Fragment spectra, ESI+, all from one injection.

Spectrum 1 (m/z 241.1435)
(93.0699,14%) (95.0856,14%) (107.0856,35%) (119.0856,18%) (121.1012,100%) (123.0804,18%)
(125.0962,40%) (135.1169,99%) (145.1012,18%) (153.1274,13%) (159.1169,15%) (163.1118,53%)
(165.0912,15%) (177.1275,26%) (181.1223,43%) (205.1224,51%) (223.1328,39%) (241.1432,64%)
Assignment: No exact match. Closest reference: 3-Butylidene-6,7-dihydroxy-4,5,6,7-tetrahydro-2-benzofuran-1(3H)-one, CCC=Cc1oc(O)c2c1CCC(O)C2O ([M+H]+ 225.1121), shifted by +16.0313 (+CH4). So [M+H]+ of C13H20O4. Treat the relationship as a lead only. It comes off at 481 s.
Peak assignments: 241.1432: C13H21O4+ precursor; 223.1328: C13H19O3+; 205.1224: C13H17O2+; 181.1223: C11H17O2+; 177.1275: C12H17O+; 165.0912: C10H13O2+; 163.1118: C11H15O+; 159.1169: C12H15+; 153.1274: C10H17O+; 145.1012: C11H13+; 135.1169: C10H15+; 125.0962: C8H13O+; 123.0804: C8H11O+; 121.1012: C9H13+; 119.0856: C9H11+; 107.0856: C8H11+; 95.0856: C7H11+; 93.0699: C7H9+

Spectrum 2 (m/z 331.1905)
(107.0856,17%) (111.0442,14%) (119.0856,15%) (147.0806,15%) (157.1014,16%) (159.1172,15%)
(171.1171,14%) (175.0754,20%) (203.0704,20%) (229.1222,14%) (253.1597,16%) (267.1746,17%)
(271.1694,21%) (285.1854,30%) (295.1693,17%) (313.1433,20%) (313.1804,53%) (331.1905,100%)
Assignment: Ion formula C20H27O4+; adduct and structure open. Estimated probability 1.00. It comes off at 489 s.
Peak assignments: 331.1905: C20H27O4+ precursor; 313.1804: C20H25O3+; 295.1693: C20H23O2+; 285.1854: C19H25O2+; 271.1694: C18H23O2+; 267.1746: C19H23O+; 253.1597: C18H21O+; 229.1222: C15H17O2+; 203.0704: C12H11O3+; 175.0754: C11H11O2+; 171.1171: C13H15+; 159.1172: C12H15+; 157.1014: C12H13+; 147.0806: C10H11O+; 119.0856: C9H11+; 111.0442: C6H7O2+; 107.0856: C8H11+

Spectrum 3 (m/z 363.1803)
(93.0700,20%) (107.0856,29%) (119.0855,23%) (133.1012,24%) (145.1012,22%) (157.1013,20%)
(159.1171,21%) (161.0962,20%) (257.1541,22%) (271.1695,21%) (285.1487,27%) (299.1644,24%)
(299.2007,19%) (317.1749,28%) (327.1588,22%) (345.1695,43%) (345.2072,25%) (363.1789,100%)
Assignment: Likely formula C20H26O6 ([M+H]+, ion C20H27O6+). Estimated probability 0.93. It comes off at 501 s.
Peak assignments: 363.1789: C20H27O6+ precursor; 345.1695: C20H25O5+; 327.1588: C20H23O4+; 317.1749: C19H25O4+; 299.1644: C19H23O3+; 285.1487: C18H21O3+; 271.1695: C18H23O2+; 257.1541: C17H21O2+; 161.0962: C11H13O+; 159.1171: C12H15+; 157.1013: C12H13+; 145.1012: C11H13+; 133.1012: C10H13+; 119.0855: C9H11+; 107.0856: C8H11+; 93.0700: C7H9+

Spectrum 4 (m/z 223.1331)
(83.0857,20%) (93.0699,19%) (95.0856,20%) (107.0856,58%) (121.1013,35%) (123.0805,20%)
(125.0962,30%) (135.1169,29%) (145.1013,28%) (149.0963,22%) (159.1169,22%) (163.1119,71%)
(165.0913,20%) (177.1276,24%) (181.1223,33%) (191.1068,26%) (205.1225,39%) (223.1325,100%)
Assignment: Ion formula C13H19O3+; adduct and structure open. Estimated probability 1.00. It comes off at 496 s.
Peak assignments: 223.1325: C13H19O3+ precursor; 205.1225: C13H17O2+; 191.1068: C12H15O2+; 181.1223: C11H17O2+; 177.1276: C12H17O+; 165.0913: C10H13O2+; 163.1119: C11H15O+; 159.1169: C12H15+; 149.0963: C10H13O+; 145.1013: C11H13+; 135.1169: C10H15+; 125.0962: C8H13O+; 123.0805: C8H11O+; 121.1013: C9H13+; 107.0856: C8H11+; 95.0856: C7H11+; 93.0699: C7H9+; 83.0857: C6H11+

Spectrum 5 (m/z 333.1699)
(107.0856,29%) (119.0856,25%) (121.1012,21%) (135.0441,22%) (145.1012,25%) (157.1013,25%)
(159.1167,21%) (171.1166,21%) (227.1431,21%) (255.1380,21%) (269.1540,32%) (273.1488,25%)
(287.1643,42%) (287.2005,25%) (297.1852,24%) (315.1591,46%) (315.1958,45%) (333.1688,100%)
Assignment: Ion formula C19H25O5+; adduct and structure open. Estimated probability 1.00. It comes off at 486 s.
Peak assignments: 333.1688: C19H25O5+ precursor; 315.1591: C19H23O4+; 287.1643: C18H23O3+; 273.1488: C17H21O3+; 269.1540: C18H21O2+; 255.1380: C17H19O2+; 227.1431: C16H19O+; 171.1166: C13H15+; 159.1167: C12H15+; 157.1013: C12H13+; 145.1012: C11H13+; 135.0441: C8H7O2+; 121.1012: C9H13+; 119.0856: C9H11+; 107.0856: C8H11+

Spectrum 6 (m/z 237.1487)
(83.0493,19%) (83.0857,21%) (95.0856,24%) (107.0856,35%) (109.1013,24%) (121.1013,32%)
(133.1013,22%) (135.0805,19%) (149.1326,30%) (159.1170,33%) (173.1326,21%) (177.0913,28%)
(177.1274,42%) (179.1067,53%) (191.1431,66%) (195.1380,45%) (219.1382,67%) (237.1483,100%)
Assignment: Likely formula C14H20O3 ([M+H]+, ion C14H21O3+). Estimated probability 0.77. It comes off at 496 s.
Peak assignments: 237.1483: C14H21O3+ precursor; 219.1382: C14H19O2+; 195.1380: C12H19O2+; 191.1431: C13H19O+; 179.1067: C11H15O2+; 177.1274: C12H17O+; 177.0913: C11H13O2+; 173.1326: C13H17+; 159.1170: C12H15+; 149.1326: C11H17+; 135.0805: C9H11O+; 133.1013: C10H13+; 121.1013: C9H13+; 109.1013: C8H13+; 107.0856: C8H11+; 95.0856: C7H11+; 83.0857: C6H11+; 83.0493: C5H7O+

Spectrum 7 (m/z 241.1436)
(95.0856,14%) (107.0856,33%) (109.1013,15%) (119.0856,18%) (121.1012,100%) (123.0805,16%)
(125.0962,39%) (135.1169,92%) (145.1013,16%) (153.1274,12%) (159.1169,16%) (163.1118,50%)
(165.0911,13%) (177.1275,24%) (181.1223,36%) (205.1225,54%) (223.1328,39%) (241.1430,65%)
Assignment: Likely formula C13H20O4 ([M+H]+, ion C13H21O4+). Estimated probability 0.96. It comes off at 499 s.
Peak assignments: 241.1430: C13H21O4+ precursor; 223.1328: C13H19O3+; 205.1225: C13H17O2+; 181.1223: C11H17O2+; 177.1275: C12H17O+; 165.0911: C10H13O2+; 163.1118: C11H15O+; 159.1169: C12H15+; 153.1274: C10H17O+; 145.1013: C11H13+; 135.1169: C10H15+; 125.0962: C8H13O+; 123.0805: C8H11O+; 121.1012: C9H13+; 119.0856: C9H11+; 109.1013: C8H13+; 107.0856: C8H11+; 95.0856: C7H11+

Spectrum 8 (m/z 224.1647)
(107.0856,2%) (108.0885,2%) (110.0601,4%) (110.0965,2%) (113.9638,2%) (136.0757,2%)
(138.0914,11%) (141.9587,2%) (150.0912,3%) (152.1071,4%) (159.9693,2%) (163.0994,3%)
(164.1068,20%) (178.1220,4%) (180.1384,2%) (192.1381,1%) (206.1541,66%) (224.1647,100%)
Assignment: Likely formula C13H21NO2 ([M+H]+, ion C13H22NO2+). Estimated probability 0.85. It comes off at 493 s.
Peak assignments: 224.1647: C13H22NO2+ precursor; 206.1541: C13H20NO+; 178.1220: C11H16NO+; 164.1068: C10H14NO+; 152.1071: C9H14NO+; 150.0912: C9H12NO+; 138.0914: C8H12NO+; 110.0601: C6H8NO+

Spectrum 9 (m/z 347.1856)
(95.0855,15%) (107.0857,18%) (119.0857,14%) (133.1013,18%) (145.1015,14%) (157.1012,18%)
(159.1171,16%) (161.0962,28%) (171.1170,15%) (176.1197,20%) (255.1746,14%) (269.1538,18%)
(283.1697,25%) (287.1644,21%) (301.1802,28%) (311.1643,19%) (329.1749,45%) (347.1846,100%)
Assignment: Ion formula C20H27O5+; adduct and structure open. Estimated probability 0.99. It comes off at 507 s.
Peak assignments: 347.1846: C20H27O5+ precursor; 329.1749: C20H25O4+; 311.1643: C20H23O3+; 301.1802: C19H25O3+; 287.1644: C18H23O3+; 283.1697: C19H23O2+; 269.1538: C18H21O2+; 255.1746: C18H23O+; 176.1197: C12H16O+•; 171.1170: C13H15+; 161.0962: C11H13O+; 159.1171: C12H15+; 157.1012: C12H13+; 145.1015: C11H13+; 133.1013: C10H13+; 119.0857: C9H11+; 107.0857: C8H11+; 95.0855: C7H11+

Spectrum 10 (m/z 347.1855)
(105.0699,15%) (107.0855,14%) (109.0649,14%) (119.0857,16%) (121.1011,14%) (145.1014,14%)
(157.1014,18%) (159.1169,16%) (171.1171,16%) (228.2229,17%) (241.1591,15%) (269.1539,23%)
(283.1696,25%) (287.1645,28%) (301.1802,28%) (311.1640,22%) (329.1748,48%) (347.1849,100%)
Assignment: Ion formula C20H27O5+; adduct and structure open. Estimated probability 1.00. It comes off at 501 s.
Peak assignments: 347.1849: C20H27O5+ precursor; 329.1748: C20H25O4+; 311.1640: C20H23O3+; 301.1802: C19H25O3+; 287.1645: C18H23O3+; 283.1696: C19H23O2+; 269.1539: C18H21O2+; 241.1591: C17H21O+; 171.1171: C13H15+; 159.1169: C12H15+; 157.1014: C12H13+; 145.1014: C11H13+; 121.1011: C9H13+; 119.0857: C9H11+; 109.0649: C7H9O+; 107.0855: C8H11+; 105.0699: C8H9+

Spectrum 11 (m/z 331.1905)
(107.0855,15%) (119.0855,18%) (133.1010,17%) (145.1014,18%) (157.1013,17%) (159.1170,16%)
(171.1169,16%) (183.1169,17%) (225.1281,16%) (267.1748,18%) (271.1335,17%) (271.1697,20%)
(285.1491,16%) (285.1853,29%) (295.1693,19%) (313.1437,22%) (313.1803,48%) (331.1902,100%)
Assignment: Ion formula C20H27O4+; adduct and structure open. Estimated probability 1.00. It comes off at 499 s.
Peak assignments: 331.1902: C20H27O4+ precursor; 313.1803: C20H25O3+; 295.1693: C20H23O2+; 285.1853: C19H25O2+; 285.1491: C18H21O3+; 271.1697: C18H23O2+; 271.1335: C17H19O3+; 267.1748: C19H23O+; 225.1281: C16H17O+; 183.1169: C14H15+; 171.1169: C13H15+; 159.1170: C12H15+; 157.1013: C12H13+; 145.1014: C11H13+; 133.1010: C10H13+; 119.0855: C9H11+; 107.0855: C8H11+

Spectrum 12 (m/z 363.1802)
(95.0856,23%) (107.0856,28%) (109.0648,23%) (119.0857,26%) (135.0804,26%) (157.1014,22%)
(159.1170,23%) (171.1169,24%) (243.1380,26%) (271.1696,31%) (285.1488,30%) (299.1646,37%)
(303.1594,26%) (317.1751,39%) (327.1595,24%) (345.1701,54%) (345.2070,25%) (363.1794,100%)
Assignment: Likely formula C20H26O6 ([M+H]+, ion C20H27O6+). Estimated probability 0.83. It comes off at 495 s.
Peak assignments: 363.1794: C20H27O6+ precursor; 345.1701: C20H25O5+; 327.1595: C20H23O4+; 317.1751: C19H25O4+; 303.1594: C18H23O4+; 299.1646: C19H23O3+; 285.1488: C18H21O3+; 271.1696: C18H23O2+; 243.1380: C16H19O2+; 171.1169: C13H15+; 159.1170: C12H15+; 157.1014: C12H13+; 135.0804: C9H11O+; 119.0857: C9H11+; 109.0648: C7H9O+; 107.0856: C8H11+; 95.0856: C7H11+

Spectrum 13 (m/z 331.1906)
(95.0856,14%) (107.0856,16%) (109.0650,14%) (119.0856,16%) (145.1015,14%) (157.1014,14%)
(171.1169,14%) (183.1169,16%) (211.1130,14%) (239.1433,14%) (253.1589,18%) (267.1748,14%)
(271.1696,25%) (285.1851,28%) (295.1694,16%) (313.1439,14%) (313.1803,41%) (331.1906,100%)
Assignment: Ion formula C20H27O4+; adduct and structure open. Estimated probability 1.00. It comes off at 508 s.
Peak assignments: 331.1906: C20H27O4+ precursor; 313.1803: C20H25O3+; 295.1694: C20H23O2+; 285.1851: C19H25O2+; 271.1696: C18H23O2+; 267.1748: C19H23O+; 253.1589: C18H21O+; 239.1433: C17H19O+; 183.1169: C14H15+; 171.1169: C13H15+; 157.1014: C12H13+; 145.1015: C11H13+; 119.0856: C9H11+; 109.0650: C7H9O+; 107.0856: C8H11+; 95.0856: C7H11+

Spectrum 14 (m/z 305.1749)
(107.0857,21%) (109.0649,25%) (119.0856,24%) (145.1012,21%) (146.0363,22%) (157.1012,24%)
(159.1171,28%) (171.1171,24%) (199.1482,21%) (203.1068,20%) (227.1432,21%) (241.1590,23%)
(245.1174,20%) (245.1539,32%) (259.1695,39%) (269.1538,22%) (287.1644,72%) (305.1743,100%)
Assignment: Ion formula C18H25O4+; adduct and structure open. Estimated probability 1.00. It comes off at 505 s.
Peak assignments: 305.1743: C18H25O4+ precursor; 287.1644: C18H23O3+; 269.1538: C18H21O2+; 259.1695: C17H23O2+; 245.1539: C16H21O2+; 245.1174: C15H17O3+; 241.1590: C17H21O+; 227.1432: C16H19O+; 203.1068: C13H15O2+; 199.1482: C15H19+; 171.1171: C13H15+; 159.1171: C12H15+; 157.1012: C12H13+; 146.0363: C9H6O2+•; 145.1012: C11H13+; 119.0856: C9H11+; 109.0649: C7H9O+; 107.0857: C8H11+

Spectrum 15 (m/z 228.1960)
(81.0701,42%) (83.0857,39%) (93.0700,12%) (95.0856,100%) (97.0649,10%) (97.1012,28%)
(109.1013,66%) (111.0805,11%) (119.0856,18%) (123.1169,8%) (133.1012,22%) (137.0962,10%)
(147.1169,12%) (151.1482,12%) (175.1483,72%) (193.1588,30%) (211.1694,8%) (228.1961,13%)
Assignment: Ion formula C13H26NO2+; adduct and structure open. Likely class: Fatty Acyls. Estimated probability 1.00. It comes off at 492 s.
Peak assignments: 228.1961: C13H26NO2+ precursor; 211.1694: C13H23O2+; 193.1588: C13H21O+; 175.1483: C13H19+; 151.1482: C11H19+; 147.1169: C11H15+; 133.1012: C10H13+; 123.1169: C9H15+; 119.0856: C9H11+; 111.0805: C7H11O+; 109.1013: C8H13+; 97.1012: C7H13+; 97.0649: C6H9O+; 95.0856: C7H11+; 93.0700: C7H9+; 83.0857: C6H11+; 81.0701: C6H9+

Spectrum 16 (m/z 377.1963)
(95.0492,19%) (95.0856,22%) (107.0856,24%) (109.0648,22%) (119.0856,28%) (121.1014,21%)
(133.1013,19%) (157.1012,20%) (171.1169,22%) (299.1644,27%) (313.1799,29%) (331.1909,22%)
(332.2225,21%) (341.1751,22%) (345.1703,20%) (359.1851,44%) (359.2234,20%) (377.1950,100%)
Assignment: Ion formula C21H29O6+; adduct and structure open. Estimated probability 1.00. It comes off at 500 s.
Peak assignments: 377.1950: C21H29O6+ precursor; 359.1851: C21H27O5+; 345.1703: C20H25O5+; 341.1751: C21H25O4+; 331.1909: C20H27O4+; 313.1799: C20H25O3+; 299.1644: C19H23O3+; 171.1169: C13H15+; 157.1012: C12H13+; 133.1013: C10H13+; 121.1014: C9H13+; 119.0856: C9H11+; 109.0648: C7H9O+; 107.0856: C8H11+; 95.0856: C7H11+; 95.0492: C6H7O+

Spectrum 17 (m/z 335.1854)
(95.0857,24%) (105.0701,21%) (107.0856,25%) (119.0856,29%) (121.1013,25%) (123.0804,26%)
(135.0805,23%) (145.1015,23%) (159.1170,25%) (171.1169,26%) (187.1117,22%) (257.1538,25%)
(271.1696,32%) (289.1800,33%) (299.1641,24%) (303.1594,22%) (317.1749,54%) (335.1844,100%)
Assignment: Ion formula C19H27O5+; adduct and structure open. Estimated probability 1.00. It comes off at 497 s.
Peak assignments: 335.1844: C19H27O5+ precursor; 317.1749: C19H25O4+; 303.1594: C18H23O4+; 299.1641: C19H23O3+; 289.1800: C18H25O3+; 271.1696: C18H23O2+; 257.1538: C17H21O2+; 187.1117: C13H15O+; 171.1169: C13H15+; 159.1170: C12H15+; 145.1015: C11H13+; 135.0805: C9H11O+; 123.0804: C8H11O+; 121.1013: C9H13+; 119.0856: C9H11+; 107.0856: C8H11+; 105.0701: C8H9+; 95.0857: C7H11+

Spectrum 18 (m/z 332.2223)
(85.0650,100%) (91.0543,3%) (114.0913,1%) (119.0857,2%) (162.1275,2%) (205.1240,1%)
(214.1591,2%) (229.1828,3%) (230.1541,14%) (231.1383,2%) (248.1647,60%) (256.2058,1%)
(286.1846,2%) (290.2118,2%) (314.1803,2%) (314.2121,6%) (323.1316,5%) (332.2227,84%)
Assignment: Ion formula C20H30NO3+; adduct and structure open. Estimated probability 1.00. It comes off at 500 s.
Peak assignments: 332.2227: C20H30NO3+ precursor; 314.2121: C20H28NO2+; 248.1647: C15H22NO2+; 230.1541: C15H20NO+; 85.0650: C5H9O+

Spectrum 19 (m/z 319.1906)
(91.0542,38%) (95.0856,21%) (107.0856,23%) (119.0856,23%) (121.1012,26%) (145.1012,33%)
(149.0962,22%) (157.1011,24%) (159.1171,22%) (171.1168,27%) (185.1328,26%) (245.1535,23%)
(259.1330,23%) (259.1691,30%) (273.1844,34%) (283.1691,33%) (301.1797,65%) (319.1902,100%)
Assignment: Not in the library, but it fragments like parthenolide (C=C1C(=O)OC2C1CCC(C)=CCCC1(C)OC21) offset by +70.0419 = +C4H6O. That gives C19H26O4 ([M+H]+). Treat the relationship as a lead only. It comes off at 505 s.
Peak assignments: 319.1902: C19H27O4+ precursor; 301.1797: C19H25O3+; 283.1691: C19H23O2+; 273.1844: C18H25O2+; 259.1691: C17H23O2+; 259.1330: C16H19O3+; 245.1535: C16H21O2+; 185.1328: C14H17+; 171.1168: C13H15+; 159.1171: C12H15+; 157.1011: C12H13+; 149.0962: C10H13O+; 145.1012: C11H13+; 121.1012: C9H13+; 119.0856: C9H11+; 107.0856: C8H11+; 95.0856: C7H11+; 91.0542: C7H7+

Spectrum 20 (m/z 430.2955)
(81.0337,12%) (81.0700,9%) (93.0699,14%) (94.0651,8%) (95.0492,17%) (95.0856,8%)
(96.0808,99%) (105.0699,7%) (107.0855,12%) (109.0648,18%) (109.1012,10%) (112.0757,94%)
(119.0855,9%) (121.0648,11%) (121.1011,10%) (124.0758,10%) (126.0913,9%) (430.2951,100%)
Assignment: Ion formula C26H40NO4+; adduct and structure open. Estimated probability 1.00. It comes off at 502 s.
Peak assignments: 430.2951: C26H40NO4+ precursor; 126.0913: C7H12NO+; 124.0758: C7H10NO+; 121.1011: C9H13+; 121.0648: C8H9O+; 119.0855: C9H11+; 112.0757: C6H10NO+; 109.1012: C8H13+; 109.0648: C7H9O+; 107.0855: C8H11+; 105.0699: C8H9+; 96.0808: C6H10N+; 95.0856: C7H11+; 95.0492: C6H7O+; 94.0651: C6H8N+; 93.0699: C7H9+; 81.0700: C6H9+; 81.0337: C5H5O+

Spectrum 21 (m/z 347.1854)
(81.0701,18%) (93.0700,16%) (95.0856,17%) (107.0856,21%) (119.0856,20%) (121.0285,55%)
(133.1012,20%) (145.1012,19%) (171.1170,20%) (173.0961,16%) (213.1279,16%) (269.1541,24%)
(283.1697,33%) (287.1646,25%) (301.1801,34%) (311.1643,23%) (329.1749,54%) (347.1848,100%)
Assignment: Ion formula C20H27O5+; adduct and structure open. Estimated probability 1.00. It comes off at 495 s.
Peak assignments: 347.1848: C20H27O5+ precursor; 329.1749: C20H25O4+; 311.1643: C20H23O3+; 301.1801: C19H25O3+; 287.1646: C18H23O3+; 283.1697: C19H23O2+; 269.1541: C18H21O2+; 213.1279: C15H17O+; 173.0961: C12H13O+; 171.1170: C13H15+; 145.1012: C11H13+; 133.1012: C10H13+; 121.0285: C7H5O2+; 119.0856: C9H11+; 107.0856: C8H11+; 95.0856: C7H11+; 93.0700: C7H9+; 81.0701: C6H9+

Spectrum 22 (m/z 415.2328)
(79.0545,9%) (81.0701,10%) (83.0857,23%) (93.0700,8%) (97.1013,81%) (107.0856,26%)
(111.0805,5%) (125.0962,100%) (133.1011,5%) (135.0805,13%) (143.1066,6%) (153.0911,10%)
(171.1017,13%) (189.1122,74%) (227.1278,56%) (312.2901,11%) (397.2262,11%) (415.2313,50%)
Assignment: Ion formula C21H35O8+; adduct and structure open. Estimated probability 0.94. It comes off at 480 s.
Peak assignments: 415.2313: C21H35O8+ precursor; 227.1278: C12H19O4+; 189.1122: C9H17O4+; 171.1017: C9H15O3+; 153.0911: C9H13O2+; 143.1066: C8H15O2+; 135.0805: C9H11O+; 133.1011: C10H13+; 125.0962: C8H13O+; 111.0805: C7H11O+; 107.0856: C8H11+; 97.1013: C7H13+; 93.0700: C7H9+; 83.0857: C6H11+; 81.0701: C6H9+; 79.0545: C6H7+

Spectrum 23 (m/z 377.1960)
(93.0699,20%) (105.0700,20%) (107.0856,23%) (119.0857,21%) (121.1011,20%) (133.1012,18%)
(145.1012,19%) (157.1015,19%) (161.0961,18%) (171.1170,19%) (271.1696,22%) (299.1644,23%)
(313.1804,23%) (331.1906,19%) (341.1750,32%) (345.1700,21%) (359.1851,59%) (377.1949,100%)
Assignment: Ion formula C21H29O6+; adduct and structure open. Estimated probability 1.00. It comes off at 506 s.
Peak assignments: 377.1949: C21H29O6+ precursor; 359.1851: C21H27O5+; 345.1700: C20H25O5+; 341.1750: C21H25O4+; 331.1906: C20H27O4+; 313.1804: C20H25O3+; 299.1644: C19H23O3+; 271.1696: C18H23O2+; 171.1170: C13H15+; 161.0961: C11H13O+; 157.1015: C12H13+; 145.1012: C11H13+; 133.1012: C10H13+; 121.1011: C9H13+; 119.0857: C9H11+; 107.0856: C8H11+; 105.0700: C8H9+; 93.0699: C7H9+

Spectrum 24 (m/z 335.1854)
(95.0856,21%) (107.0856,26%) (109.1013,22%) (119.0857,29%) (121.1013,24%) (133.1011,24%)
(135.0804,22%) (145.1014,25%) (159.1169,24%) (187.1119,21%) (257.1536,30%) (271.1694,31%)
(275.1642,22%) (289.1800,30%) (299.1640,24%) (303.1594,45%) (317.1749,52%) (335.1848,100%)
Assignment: Ion formula C19H27O5+; adduct and structure open. Estimated probability 1.00. It comes off at 503 s.
Peak assignments: 335.1848: C19H27O5+ precursor; 317.1749: C19H25O4+; 303.1594: C18H23O4+; 299.1640: C19H23O3+; 289.1800: C18H25O3+; 275.1642: C17H23O3+; 271.1694: C18H23O2+; 257.1536: C17H21O2+; 187.1119: C13H15O+; 159.1169: C12H15+; 145.1014: C11H13+; 135.0804: C9H11O+; 133.1011: C10H13+; 121.1013: C9H13+; 119.0857: C9H11+; 109.1013: C8H13+; 107.0856: C8H11+; 95.0856: C7H11+

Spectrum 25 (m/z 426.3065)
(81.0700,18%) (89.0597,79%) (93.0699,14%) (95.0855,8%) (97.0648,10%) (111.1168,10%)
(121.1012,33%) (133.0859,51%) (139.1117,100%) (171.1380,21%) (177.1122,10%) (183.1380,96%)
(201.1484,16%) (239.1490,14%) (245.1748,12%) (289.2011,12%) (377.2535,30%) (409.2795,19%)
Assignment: Likely formula C20H40O8 ([M+NH4]+, ion C20H44NO8+). Estimated probability 1.00. It comes off at 492 s.
Peak assignments: 409.2795: C20H41O8+; 377.2535: C19H37O7+; 239.1490: C10H23O6+; 201.1484: C11H21O3+; 183.1380: C11H19O2+; 177.1122: C8H17O4+; 171.1380: C10H19O2+; 139.1117: C9H15O+; 133.0859: C6H13O3+; 121.1012: C9H13+; 111.1168: C8H15+; 97.0648: C6H9O+; 95.0855: C7H11+; 93.0699: C7H9+; 89.0597: C4H9O2+; 81.0700: C6H9+
Candidates for C20H40O8 [M+NH4]+, with the chance of each: COC(=O)CCCCCCCCOCCOCCOCCOCCOCCO (in silico): 13%; not listed: 87%

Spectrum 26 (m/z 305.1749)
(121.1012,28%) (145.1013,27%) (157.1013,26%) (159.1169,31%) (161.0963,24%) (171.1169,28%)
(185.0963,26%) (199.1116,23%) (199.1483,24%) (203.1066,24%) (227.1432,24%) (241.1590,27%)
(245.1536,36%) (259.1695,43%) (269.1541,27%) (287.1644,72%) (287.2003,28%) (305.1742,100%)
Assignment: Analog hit: parthenolide | C=C1C(=O)OC2C1CCC(C)=CCCC1(C)OC21 | [M+H]+ | delta +56.0262 | +C3H4O. So [M+H]+ of C18H24O4. Treat the relationship as a lead only. It comes off at 487 s.
Peak assignments: 305.1742: C18H25O4+ precursor; 287.1644: C18H23O3+; 269.1541: C18H21O2+; 259.1695: C17H23O2+; 245.1536: C16H21O2+; 241.1590: C17H21O+; 227.1432: C16H19O+; 203.1066: C13H15O2+; 199.1116: C14H15O+; 185.0963: C13H13O+; 171.1169: C13H15+; 161.0963: C11H13O+; 159.1169: C12H15+; 157.1013: C12H13+; 145.1013: C11H13+; 121.1012: C9H13+

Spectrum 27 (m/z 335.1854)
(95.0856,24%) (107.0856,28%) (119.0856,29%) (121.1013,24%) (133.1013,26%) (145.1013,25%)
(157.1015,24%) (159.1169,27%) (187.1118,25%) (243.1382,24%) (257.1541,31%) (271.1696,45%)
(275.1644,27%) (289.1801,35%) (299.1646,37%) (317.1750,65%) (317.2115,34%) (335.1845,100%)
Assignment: Ion formula C19H27O5+; adduct and structure open. Estimated probability 1.00. It comes off at 510 s.
Peak assignments: 335.1845: C19H27O5+ precursor; 317.1750: C19H25O4+; 299.1646: C19H23O3+; 289.1801: C18H25O3+; 275.1644: C17H23O3+; 271.1696: C18H23O2+; 257.1541: C17H21O2+; 243.1382: C16H19O2+; 187.1118: C13H15O+; 159.1169: C12H15+; 157.1015: C12H13+; 145.1013: C11H13+; 133.1013: C10H13+; 121.1013: C9H13+; 119.0856: C9H11+; 107.0856: C8H11+; 95.0856: C7H11+

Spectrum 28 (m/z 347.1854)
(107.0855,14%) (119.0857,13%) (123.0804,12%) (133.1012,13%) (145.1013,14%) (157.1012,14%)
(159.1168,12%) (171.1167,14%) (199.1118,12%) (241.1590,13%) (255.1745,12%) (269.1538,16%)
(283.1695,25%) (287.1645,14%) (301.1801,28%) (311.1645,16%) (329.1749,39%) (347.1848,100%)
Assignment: Ion formula C20H27O5+; adduct and structure open. Estimated probability 1.00. It comes off at 484 s.
Peak assignments: 347.1848: C20H27O5+ precursor; 329.1749: C20H25O4+; 311.1645: C20H23O3+; 301.1801: C19H25O3+; 287.1645: C18H23O3+; 283.1695: C19H23O2+; 269.1538: C18H21O2+; 255.1745: C18H23O+; 241.1590: C17H21O+; 199.1118: C14H15O+; 171.1167: C13H15+; 159.1168: C12H15+; 157.1012: C12H13+; 145.1013: C11H13+; 133.1012: C10H13+; 123.0804: C8H11O+; 119.0857: C9H11+; 107.0855: C8H11+

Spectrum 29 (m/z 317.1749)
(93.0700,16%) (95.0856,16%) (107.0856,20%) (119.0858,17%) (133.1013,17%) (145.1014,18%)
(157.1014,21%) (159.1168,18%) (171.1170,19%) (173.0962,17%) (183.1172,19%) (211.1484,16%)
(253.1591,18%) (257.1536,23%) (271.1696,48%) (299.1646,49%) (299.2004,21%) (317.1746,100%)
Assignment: Ion formula C19H25O4+; adduct and structure open. Estimated probability 1.00. It comes off at 506 s.
Peak assignments: 317.1746: C19H25O4+ precursor; 299.1646: C19H23O3+; 271.1696: C18H23O2+; 257.1536: C17H21O2+; 253.1591: C18H21O+; 211.1484: C16H19+; 183.1172: C14H15+; 173.0962: C12H13O+; 171.1170: C13H15+; 159.1168: C12H15+; 157.1014: C12H13+; 145.1014: C11H13+; 133.1013: C10H13+; 119.0858: C9H11+; 107.0856: C8H11+; 95.0856: C7H11+; 93.0700: C7H9+

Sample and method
Source given for the study: environmental samples
Acquired on: Q Exactive
This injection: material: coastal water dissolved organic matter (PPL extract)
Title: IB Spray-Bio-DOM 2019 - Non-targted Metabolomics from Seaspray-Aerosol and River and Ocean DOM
